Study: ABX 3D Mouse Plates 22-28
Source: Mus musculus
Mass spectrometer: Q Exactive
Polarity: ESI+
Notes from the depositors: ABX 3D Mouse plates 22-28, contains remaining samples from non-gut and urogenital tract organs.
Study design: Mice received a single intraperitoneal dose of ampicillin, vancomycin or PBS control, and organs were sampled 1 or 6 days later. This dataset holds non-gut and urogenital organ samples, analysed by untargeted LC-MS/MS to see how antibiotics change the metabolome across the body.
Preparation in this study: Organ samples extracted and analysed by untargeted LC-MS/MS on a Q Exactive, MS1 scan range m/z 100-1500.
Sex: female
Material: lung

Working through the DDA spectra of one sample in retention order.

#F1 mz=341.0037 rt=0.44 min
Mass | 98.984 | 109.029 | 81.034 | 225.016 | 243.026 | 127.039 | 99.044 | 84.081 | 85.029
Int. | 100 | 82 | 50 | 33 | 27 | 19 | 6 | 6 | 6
assignment | H4O4P+ | C6H5O2+ | C5H5O+ | - | C6H12O8P+ | C6H7O3+ | C5H7O2+ | - | C4H5O2+
Interpretation: C6H15O12P2+; most likely C6H14O12P2 as [M+H]+. No structure assigned. Likely class: Organooxygen compounds. Estimated probability 0.97.
Chance of each structure for C6H14O12P2 [M+H]+: 0.16 1,6-di-O-phosphono-fructose, O=C(COP(=O)(O)O)C(O)C(O)C(O)COP(=O)(O)O; 0.14 Fosfructose, O=P(O)(O)OCC1OC(O)(COP(=O)(O)O)C(O)C1O; 0.09 1D-Myo-inositol 1,3-bisphosphate, O=P(O)(O)OC1C(O)C(O)C(O)C(OP(=O)(O)O)C1O; 0.07 Glucose-1,6-diphosphate, O=P(O)(O)OCC1OC(OP(=O)(O)O)C(O)C(O)C1O; 0.04 O=P(O)(O)OCC1OC(O)C(OP(=O)(O)O)C(O)C1O (in silico); 0.50 not listed

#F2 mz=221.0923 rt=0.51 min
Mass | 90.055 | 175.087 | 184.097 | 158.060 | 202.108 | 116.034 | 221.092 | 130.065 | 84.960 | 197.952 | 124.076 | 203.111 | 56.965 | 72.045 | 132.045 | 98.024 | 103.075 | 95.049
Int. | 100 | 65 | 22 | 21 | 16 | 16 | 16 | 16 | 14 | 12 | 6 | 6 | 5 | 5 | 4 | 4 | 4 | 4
assignment | C3H8NO2+ | C10H11N2O+ | - | C10H8NO+ | - | C4H6NO3+ | C11H13N2O3+ (precursor) | C9H8N+ | - | - | C7H10NO+ | - | - | C3H6NO+ | C8H6NO+ | C4H4NO2+ | - | -
Interpretation: Tentative composition C11H13N2O3+. Estimated probability 0.69.
Chance of each structure for C11H12N2O3 [M+H]+: 0.14 Oxindolylalanine, NC(CC1C(=O)Nc2ccccc21)C(=O)O; 0.86 not listed

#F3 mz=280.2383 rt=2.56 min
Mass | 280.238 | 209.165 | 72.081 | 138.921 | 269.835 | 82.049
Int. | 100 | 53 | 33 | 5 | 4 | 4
assignment | C16H30N3O+ (precursor) | C12H21N2O+ | C4H10N+ | - | - | -
Interpretation: C16H30N3O+; most likely C16H29N3O as [M+H]+. No structure assigned. Estimated probability 0.91.

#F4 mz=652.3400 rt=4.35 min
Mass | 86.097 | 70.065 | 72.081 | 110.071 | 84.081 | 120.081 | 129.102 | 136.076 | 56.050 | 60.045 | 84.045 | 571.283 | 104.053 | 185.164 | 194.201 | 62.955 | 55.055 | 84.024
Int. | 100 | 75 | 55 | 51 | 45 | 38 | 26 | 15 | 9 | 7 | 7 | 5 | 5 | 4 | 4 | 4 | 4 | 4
assignment | C5H12N+ | C4H8N+ | C4H10N+ | C5H8N3+ | C5H10N+ | C8H10N+ | C6H13N2O+ | - | C3H6N+ | C2H6NO+ | C4H6NO+ | - | - | C10H21N2O+ | - | - | - | -
Interpretation: Formula only (level 4): C37H42FN7O3, [M+H]+.

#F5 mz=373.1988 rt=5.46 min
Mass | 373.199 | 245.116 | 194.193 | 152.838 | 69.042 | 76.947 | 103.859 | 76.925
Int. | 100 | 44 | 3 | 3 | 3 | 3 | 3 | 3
assignment | C20H30NaO5+ (precursor) | C13H18NaO3+ | - | - | - | - | - | -
Interpretation: The ion is C20H30NaO5+. Estimated probability 0.94.
Chance of each structure for C20H30O5 [M+Na]+: 0.10 O=C1OC(CO)(COC(=O)C2CCCCC2)CC1=CC1CCCCC1; 0.90 not listed

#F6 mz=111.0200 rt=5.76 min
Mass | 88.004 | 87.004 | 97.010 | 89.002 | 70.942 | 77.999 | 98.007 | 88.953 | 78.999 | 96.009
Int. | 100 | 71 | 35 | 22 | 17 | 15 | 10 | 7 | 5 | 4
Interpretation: Unknown.

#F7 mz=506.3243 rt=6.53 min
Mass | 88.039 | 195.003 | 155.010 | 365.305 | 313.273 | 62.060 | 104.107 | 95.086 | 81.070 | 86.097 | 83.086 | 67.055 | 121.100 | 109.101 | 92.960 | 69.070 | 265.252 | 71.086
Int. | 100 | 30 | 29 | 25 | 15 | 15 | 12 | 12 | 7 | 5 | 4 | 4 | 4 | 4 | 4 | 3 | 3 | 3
assignment | C3H6NO2+ | - | C3H8O5P+ | C23H41O3+ | C19H37O3+ | C2H8NO+ | C5H14NO+ | C7H11+ | C6H9+ | C5H12N+ | C6H11+ | C5H7+ | - | - | - | - | - | -
Interpretation: [M+H]+ of LPE 20:2, C25H48NO7P. Estimated probability 0.91.

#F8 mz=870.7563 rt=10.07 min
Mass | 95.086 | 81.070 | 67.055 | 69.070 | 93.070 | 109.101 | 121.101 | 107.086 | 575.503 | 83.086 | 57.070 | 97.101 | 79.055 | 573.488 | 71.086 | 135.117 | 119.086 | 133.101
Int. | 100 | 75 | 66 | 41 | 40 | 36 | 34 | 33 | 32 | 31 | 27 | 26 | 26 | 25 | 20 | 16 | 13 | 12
assignment | C7H11+ | C6H9+ | C5H7+ | C5H9+ | C7H9+ | C8H13+ | C9H13+ | C8H11+ | C37H67O4+ | C6H11+ | C4H9+ | C7H13+ | C6H7+ | C37H65O4+ | C5H11+ | C10H15+ | C9H11+ | C10H13+
Interpretation: [M+NH4]+ of TG 52:5, C55H96O6 (rule-based lipid annotation).
